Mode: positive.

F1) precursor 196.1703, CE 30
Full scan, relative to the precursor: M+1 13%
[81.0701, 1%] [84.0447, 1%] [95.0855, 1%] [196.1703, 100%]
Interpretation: Ion formula C12H22NO+; adduct and structure open. Confidence 1.00. Eluted at 0 s.
Annotated peaks: m/z 196.1703 C12H22NO+ (precursor) | m/z 95.0855 C7H11+ | m/z 84.0447 C4H6NO+ | m/z 81.0701 C6H9+

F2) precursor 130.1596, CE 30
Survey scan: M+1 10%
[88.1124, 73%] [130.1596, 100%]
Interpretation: Ion formula C8H20N+; adduct and structure open. Likely class: Organonitrogen compounds. Confidence 1.00. Eluted at 1 s.
Annotated peaks: m/z 130.1596 C8H20N+ (precursor) | m/z 88.1124 C5H14N+

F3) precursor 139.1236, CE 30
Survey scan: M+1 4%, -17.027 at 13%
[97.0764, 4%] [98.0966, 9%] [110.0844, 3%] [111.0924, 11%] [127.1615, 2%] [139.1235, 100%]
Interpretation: Ion formula C8H15N2+; adduct and structure open. Confidence 1.00. Eluted at 2 s.
Annotated peaks: m/z 139.1235 C8H15N2+ (precursor) | m/z 111.0924 C6H11N2+ | m/z 98.0966 C6H12N+ | m/z 97.0764 C5H9N2+

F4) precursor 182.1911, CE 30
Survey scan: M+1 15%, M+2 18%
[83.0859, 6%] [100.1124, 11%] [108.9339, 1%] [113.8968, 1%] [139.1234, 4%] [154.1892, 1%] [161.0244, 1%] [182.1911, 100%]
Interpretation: Ion formula C12H24N+; adduct and structure open. Confidence 1.00. Eluted at 2 s.
Annotated peaks: m/z 182.1911 C12H24N+ (precursor) | m/z 100.1124 C6H14N+ | m/z 83.0859 C6H11+

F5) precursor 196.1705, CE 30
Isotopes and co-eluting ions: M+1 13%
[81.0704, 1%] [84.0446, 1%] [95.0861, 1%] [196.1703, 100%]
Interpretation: Ion formula C12H22NO+; adduct and structure open. Confidence 1.00. Eluted at 3 s.
Annotated peaks: m/z 196.1703 C12H22NO+ (precursor) | m/z 95.0861 C7H11+ | m/z 84.0446 C4H6NO+ | m/z 81.0704 C6H9+

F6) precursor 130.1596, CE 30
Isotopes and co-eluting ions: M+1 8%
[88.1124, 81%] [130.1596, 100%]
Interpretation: Ion formula C8H20N+; adduct and structure open. Likely class: Organonitrogen compounds. Confidence 1.00. Eluted at 4 s.
Annotated peaks: m/z 130.1596 C8H20N+ (precursor) | m/z 88.1124 C5H14N+

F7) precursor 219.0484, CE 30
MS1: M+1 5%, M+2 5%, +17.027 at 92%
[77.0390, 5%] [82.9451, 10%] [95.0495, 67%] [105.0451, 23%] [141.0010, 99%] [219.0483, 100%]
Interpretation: Ion formula C12H11O2S+; adduct and structure open. Likely class: Benzene and substituted derivatives. Confidence 1.00. Eluted at 4 s.
Annotated peaks: m/z 219.0483 C12H11O2S+ (precursor) | m/z 141.0010 C6H5O2S+ | m/z 95.0495 C6H7O+ | m/z 77.0390 C6H5+

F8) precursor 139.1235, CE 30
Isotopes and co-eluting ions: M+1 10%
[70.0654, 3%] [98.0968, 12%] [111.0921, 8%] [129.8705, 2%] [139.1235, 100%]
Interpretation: Ion formula C8H15N2+; adduct and structure open. Confidence 1.00. Eluted at 4 s.
Annotated peaks: m/z 139.1235 C8H15N2+ (precursor) | m/z 111.0921 C6H11N2+ | m/z 98.0968 C6H12N+ | m/z 70.0654 C4H8N+

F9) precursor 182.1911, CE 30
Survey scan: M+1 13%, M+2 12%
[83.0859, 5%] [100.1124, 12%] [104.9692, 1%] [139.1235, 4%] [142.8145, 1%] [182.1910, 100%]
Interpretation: Ion formula C12H24N+; adduct and structure open. Confidence 1.00. Eluted at 5 s.
Annotated peaks: m/z 182.1910 C12H24N+ (precursor) | m/z 100.1124 C6H14N+ | m/z 83.0859 C6H11+

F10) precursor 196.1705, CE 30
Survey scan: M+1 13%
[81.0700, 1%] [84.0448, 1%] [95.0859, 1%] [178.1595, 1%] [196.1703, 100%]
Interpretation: Ion formula C12H22NO+; adduct and structure open. Confidence 0.99. Eluted at 5 s.
Annotated peaks: m/z 196.1703 C12H22NO+ (precursor) | m/z 178.1595 C12H20N+ | m/z 95.0859 C7H11+ | m/z 84.0448 C4H6NO+ | m/z 81.0700 C6H9+

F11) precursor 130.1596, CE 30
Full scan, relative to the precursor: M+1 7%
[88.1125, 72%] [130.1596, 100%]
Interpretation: Ion formula C8H20N+; adduct and structure open. Likely class: Organonitrogen compounds. Confidence 1.00. Eluted at 7 s.
Annotated peaks: m/z 130.1596 C8H20N+ (precursor) | m/z 88.1125 C5H14N+

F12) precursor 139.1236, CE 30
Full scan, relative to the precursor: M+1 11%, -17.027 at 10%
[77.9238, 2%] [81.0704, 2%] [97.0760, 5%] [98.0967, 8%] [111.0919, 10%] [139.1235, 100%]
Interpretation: Ion formula C8H15N2+; adduct and structure open. Confidence 0.99. Eluted at 7 s.
Annotated peaks: m/z 139.1235 C8H15N2+ (precursor) | m/z 111.0919 C6H11N2+ | m/z 98.0967 C6H12N+ | m/z 97.0760 C5H9N2+ | m/z 81.0704 C6H9+

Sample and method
Organism or sample type: Homo sapiens
Acquired on: Thermo Q Exactive Plus Orbitrap
Study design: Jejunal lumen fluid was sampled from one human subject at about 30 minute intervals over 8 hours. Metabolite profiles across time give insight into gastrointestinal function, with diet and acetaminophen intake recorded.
Run details: time: time point 13; method: CSH, positive mode; material: jejunum lumen supernatant; factor: Time point 13
Dataset: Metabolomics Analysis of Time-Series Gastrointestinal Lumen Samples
